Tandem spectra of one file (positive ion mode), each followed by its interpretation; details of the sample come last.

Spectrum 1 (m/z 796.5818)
mz:91.054, h:3; mz:93.070, h:2; mz:95.085, h:7, ion:C7H11+; mz:97.101, h:2; mz:105.070, h:4; mz:107.085, h:2; mz:109.101, h:5, ion:C8H13+; mz:111.117, h:2; mz:119.085, h:4; mz:121.101, h:2; mz:123.117, h:2; mz:125.000, h:3; mz:131.085, h:2; mz:133.101, h:3; mz:146.982, h:3; mz:167.980, h:8; mz:184.073, h:100, ion:C5H15NO4P+; mz:185.077, h:9; mz:185.990, h:3; mz:186.078, h:2; mz:203.179, h:5, ion:C15H23+; mz:267.268, h:3; mz:310.310, h:2; mz:341.304, h:4, ion:C21H41O3+; mz:358.310, h:5, ion:C24H40NO+; mz:389.305, h:3; mz:655.565, h:81, ion:C43H75O4+ (C2H8NO4P lost); mz:753.480, h:6
Call: The ion is C45H83NO8P+. Eluted at 3534 s.

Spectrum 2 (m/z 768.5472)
mz:95.085, h:4; mz:97.101, h:2; mz:109.101, h:2; mz:111.117, h:1; mz:120.966, h:45; mz:121.101, h:1; mz:123.117, h:1; mz:125.000, h:3; mz:135.117, h:1; mz:145.998, h:4, ion:C2H6NNaO3P+; mz:146.982, h:3; mz:164.008, h:76, ion:C2H8NNaO4P+; mz:184.073, h:100; mz:185.077, h:2; mz:203.179, h:1; mz:265.252, h:3; mz:267.268, h:2; mz:341.304, h:8, ion:C21H41O3+; mz:441.237, h:8, ion:C21H39NaO6P+; mz:443.253, h:3; mz:461.263, h:3; mz:605.550, h:87; mz:627.532, h:87, ion:C39H72NaO4+ (C2H8NO4P lost); mz:645.542, h:3; mz:709.512, h:1; mz:725.508, h:14, ion:C39H75NaO8P+ (C2H5N lost)
Call: The ion is C41H80NNaO8P+. Likely class: Glycerophospholipids. Eluted at 3556 s.

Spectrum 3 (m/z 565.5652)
mz:281.295, h:28, ion:C18H37N2+; mz:282.279, h:100, ion:C18H36NO+; mz:283.282, h:5; mz:299.306, h:47, ion:C18H39N2O+; mz:300.309, h:2; mz:309.327, h:27, ion:C20H41N2+; mz:310.310, h:100, ion:C20H40NO+; mz:311.314, h:5; mz:327.337, h:46, ion:C20H43N2O+; mz:328.341, h:3; mz:547.557, h:1; mz:565.567, h:4, ion:C36H73N2O2+ precursor
Call: The ion is C36H73N2O2+. Likely class: Fatty Acyls. Eluted at 3602 s.

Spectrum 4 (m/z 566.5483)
mz:282.279, h:90, ion:C18H36NO+; mz:283.262, h:3; mz:299.306, h:1; mz:300.289, h:31, ion:C18H38NO2+; mz:310.310, h:100, ion:C20H40NO+; mz:311.293, h:4; mz:328.321, h:33, ion:C20H42NO2+
Call: C36H72NO3+; most likely C36H71NO3 as [M+H]+. No structure assigned. Eluted at 3687 s.
Possible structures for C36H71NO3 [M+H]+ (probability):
N-hexadecanoyl-N-(2-hydroxyethyl)octadecanamide, CCCCCCCCCCCCCCCCCC(=O)N(CCO)C(=O)CCCCCCCCCCCCCCC 0.06
CCCCCCCCCCCCCCCCCC(=O)NCCOC(=O)CCCCCCCCCCCCCCC (in silico) 0.03
CCCCCCCCCCCCCCCCCC(=O)OCCNC(=O)CCCCCCCCCCCCCCC (in silico) 0.03
not listed 0.88

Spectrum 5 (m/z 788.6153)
mz:125.000, h:3; mz:184.073, h:100, ion:C5H15NO4P+; mz:185.077, h:2; mz:282.974, h:2; mz:535.256, h:16; mz:536.259, h:4
Call: Level 3: PC 36:1 | C44H86NO8P | [M+H]+. Eluted at 3795 s.

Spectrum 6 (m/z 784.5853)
mz:125.000, h:4; mz:146.982, h:15; mz:163.016, h:2; mz:184.073, h:100, ion:C5H15NO4P+; mz:185.077, h:2; mz:260.992, h:51; mz:261.995, h:14; mz:262.996, h:12; mz:578.515, h:1; mz:579.533, h:5, ion:C37H71O4+; mz:600.491, h:1; mz:601.517, h:4
Call: C44H83NO8P+; most likely C44H82NO8P as [M+H]+. No structure assigned. Likely class: Glycerophospholipids. Eluted at 3803 s.

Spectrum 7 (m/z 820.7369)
mz:95.085, h:14, ion:C7H11+; mz:97.101, h:7, ion:C7H13+; mz:109.101, h:9, ion:C8H13+; mz:111.117, h:4, ion:C8H15+; mz:121.101, h:11, ion:C9H13+; mz:123.117, h:9, ion:C9H15+; mz:135.117, h:10, ion:C10H15+; mz:137.132, h:5, ion:C10H17+; mz:149.132, h:5, ion:C11H17+; mz:163.148, h:2; mz:184.073, h:2; mz:211.206, h:3; mz:219.210, h:6, ion:C16H27+; mz:237.221, h:14, ion:C16H29O+; mz:239.237, h:5, ion:C16H31O+; mz:265.252, h:5, ion:C18H33O+; mz:311.258, h:4; mz:313.273, h:3; mz:521.456, h:34, ion:C33H61O4+; mz:523.471, h:6, ion:C33H63O4+; mz:535.472, h:5, ion:C34H63O4+; mz:547.471, h:48, ion:C35H63O4+; mz:549.487, h:100, ion:C35H65O4+; mz:561.487, h:4; mz:563.502, h:3; mz:575.503, h:25, ion:C37H67O4+; mz:577.519, h:8, ion:C37H69O4+; mz:603.534, h:3
Call: Level 3: TG 48:2 | C51H94O6 | [M+NH4]+. Eluted at 4176 s.

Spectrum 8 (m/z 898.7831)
mz:93.070, h:4, ion:C7H9+; mz:95.085, h:16, ion:C7H11+; mz:97.101, h:4, ion:C7H13+; mz:107.085, h:4, ion:C8H11+; mz:109.101, h:12, ion:C8H13+; mz:121.101, h:9, ion:C9H13+; mz:123.117, h:7, ion:C9H15+; mz:133.101, h:3; mz:135.117, h:9, ion:C10H15+; mz:137.132, h:4, ion:C10H17+; mz:147.117, h:3; mz:149.132, h:6, ion:C11H17+; mz:151.148, h:3; mz:161.132, h:4; mz:163.148, h:4, ion:C12H19+; mz:175.148, h:4; mz:245.226, h:5, ion:C18H29+; mz:247.242, h:3; mz:263.237, h:15, ion:C18H31O+; mz:265.252, h:10, ion:C18H33O+; mz:319.263, h:2; mz:337.273, h:5, ion:C21H37O3+; mz:339.289, h:4, ion:C21H39O3+; mz:599.503, h:55, ion:C39H67O4+; mz:600.502, h:3; mz:601.519, h:100, ion:C39H69O4+; mz:602.522, h:5; mz:603.533, h:3
Call: triacylglycerol; TG 54:5; C57H100O6; [M+NH4]+. Eluted at 4200 s.

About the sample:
Sample origin: Papio anubis
Mass spectrometer: LTQ Orbitrap Velos (Thermo Scientific)
Run details: material: fetal cardiac tissue
Title: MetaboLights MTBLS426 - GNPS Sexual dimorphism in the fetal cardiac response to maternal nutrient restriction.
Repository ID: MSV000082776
